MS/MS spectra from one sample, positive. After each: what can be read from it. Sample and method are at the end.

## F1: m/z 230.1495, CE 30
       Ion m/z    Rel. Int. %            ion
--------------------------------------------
       213.123            100 C10H17N2O3+ loss of NH3
       230.150             68    precursor
       169.097             29 C8H13N2O2+ loss of C2H7NO
       195.113             17 C10H15N2O2+ loss of H2O + NH3
       214.127             12
       186.124             10 C8H16N3O2+ loss of C2H4O
       129.102              9    C6H13N2O+
       139.086              8 C7H11N2O+ loss of C3H9NO2
       141.066              7 C6H9N2O2+ loss of C4H11NO
       167.118              6 C9H15N2O+ loss of CH5NO2
       212.139              3
        84.081              3
       170.100              2
       152.107              2
       185.128              2
       196.116              2
       112.076              1
       113.035              1
        85.040              1
        72.081              1
Result: Composition C10H20N3O3+; not identified further. RT 14.9 min.

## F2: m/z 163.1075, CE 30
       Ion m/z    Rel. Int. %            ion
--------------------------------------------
       128.071            100 C6H10NO2+ loss of H2O + NH3
       146.081             76 C6H12NO3+ loss of NH3
        86.061             60 C4H8NO+ loss of C2H7NO2
       146.027             37
       163.107             28    precursor
        91.115             24
       100.076             22 C5H10NO+ loss of CH5NO2
        82.066             22 C5H8N+ loss of CH7NO3
       100.022             20
       121.087             17
       145.097             17 C6H13N2O2+ loss of H2O
        72.081             15 C4H10N+ loss of C2H5NO3
        74.079             14
       144.081             12
        89.060             11 C4H9O2+ loss of C2H6N2O
        75.092             10 C3H11N2+ loss of C3H4O3
        84.081              9 C5H10N+ loss of CH5NO3
        73.076              9 C3H9N2+ loss of C3H6O3
        74.088              8
        92.118              8
        74.024              7 C2H4NO2+ loss of C4H11NO
        70.066              7 C4H8N+ loss of C2H7NO3
        72.073              6
       129.074              6
        87.091              6 C4H11N2+ loss of C2H4O3
        55.055              5        C4H7+
        76.095              5
        57.071              5        C4H9+
       122.027              5
       147.103              4
       119.085              4
       147.084              2
        73.085              2
       123.044              2
       117.047              2
       120.084              2
Result: Composition C6H15N2O3+; not identified further. RT 14.9 min.

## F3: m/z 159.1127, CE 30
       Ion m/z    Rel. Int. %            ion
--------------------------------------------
        70.066            100 C4H8N+ loss of C3H7NO2
       116.071             88 C5H10NO2+ loss of C2H5N
        72.081             81 C4H10N+ loss of C3H5NO2
       141.000             70
        95.050             50 C6H7O+ loss of CH8N2O
        53.039             39        C4H5+
       142.086             35 C7H12NO2+ loss of NH3
        89.108             28 C4H13N2+ loss of C3H2O2
       105.045             27
        84.081             26 C5H10N+ loss of C2H5NO2
        98.097             23 C6H12N+ loss of CH3NO2
       113.108             22 C6H13N2+ loss of CH2O2
        91.115             17
       159.113             14    precursor
       114.091             13 C6H12NO+ loss of CH3NO
       115.123             10 C6H15N2+ loss of CO2
       116.107             10 C6H14NO+ loss of HNCO
       141.102              9 C7H13N2O+ loss of H2O
        74.088              7
       117.074              7
       142.004              6
       141.138              6
       112.112              5
       114.037              5
        86.097              5 C5H12N+ loss of C2H3NO2
       100.076              5 C5H10NO+ loss of C2H5NO
        96.081              5 C6H10N+ loss of CH5NO2
       114.111              5
       115.087              5 C5H11N2O+ loss of C2H4O
       142.996              5
        96.053              4
       102.092              4 C5H12NO+ loss of C2H3NO
       142.122              4
        71.069              4
        81.034              4
       112.076              4
Result: Likely formula C7H14N2O2 ([M+H]+, ion C7H15N2O2+). RT 14.9 min.
Candidates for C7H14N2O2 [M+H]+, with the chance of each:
  CC(=O)C(=O)NCCCCN (in silico) (0.13)
  NCCCCNC(=O)C=CO (in silico) (0.03)
  other (0.84)

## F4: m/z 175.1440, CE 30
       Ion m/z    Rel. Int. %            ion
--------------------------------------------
        72.081            100      C4H10N+
       116.071             75 C5H10NO2+ loss of C3H9N
       158.082             75
        70.066             44       C4H8N+
        84.081             41 C5H10N+ loss of C3H9NO2
       130.086             41 C6H12NO2+ loss of C2H7N
       175.144             36    precursor
       157.078             25
       158.117             20 C8H16NO2+ loss of NH3
       159.094             18
       100.112             18 C6H14N+ loss of C2H5NO2
        87.010             16
       130.043             13
       160.097             12
        59.061             12      C2H7N2+
       128.107             10 C7H14NO+ loss of CH5NO
        60.056              9
       156.075              9
        86.097              9 C5H12N+ loss of C3H7NO2
       131.027              8
       133.015              7
       146.060              7
       115.087              6 C5H11N2O+ loss of C3H8O
        89.108              6 C4H13N2+ loss of C4H6O2
       173.201              5
        73.085              5
       130.123              5 C7H16NO+ loss of CH3NO
       133.097              4 C5H13N2O2+ loss of C3H6
        86.006              3
       149.024              3
       132.011              3
       112.112              3
       157.133              2
        85.085              2
       105.001              2
       128.143              2
Result: Composition C8H19N2O2+; not identified further. RT 14.9 min.

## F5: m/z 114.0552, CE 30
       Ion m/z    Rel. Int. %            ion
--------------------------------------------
        70.066            100 C4H8N+ loss of CO2
       114.055             30    precursor
        68.050             11 C4H6N+ loss of CH2O2
        97.076              6
        72.081              4
        96.081              2
        87.092              2
Result: Likely formula C5H7NO2 ([M+H]+, ion C5H8NO2+). Class: Carboxylic acids and derivatives. RT 15.0 min.
Candidates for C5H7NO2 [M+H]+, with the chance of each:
  3,4-Dihydro-2H-pyrrole-5-carboxylic acid, O=C(O)C1=NCCC1 (0.43)
  other (0.57)

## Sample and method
Source: Mus musculus gut microbiota
Instrument: Thermo Q Exactive Orbitrap
Sample: time: 24 h; material: culture medium of fecal microbiota; dose: 4 g/L; method: HILIC positive mode; treatment: 13C-inulin; matrix: Media
Dataset: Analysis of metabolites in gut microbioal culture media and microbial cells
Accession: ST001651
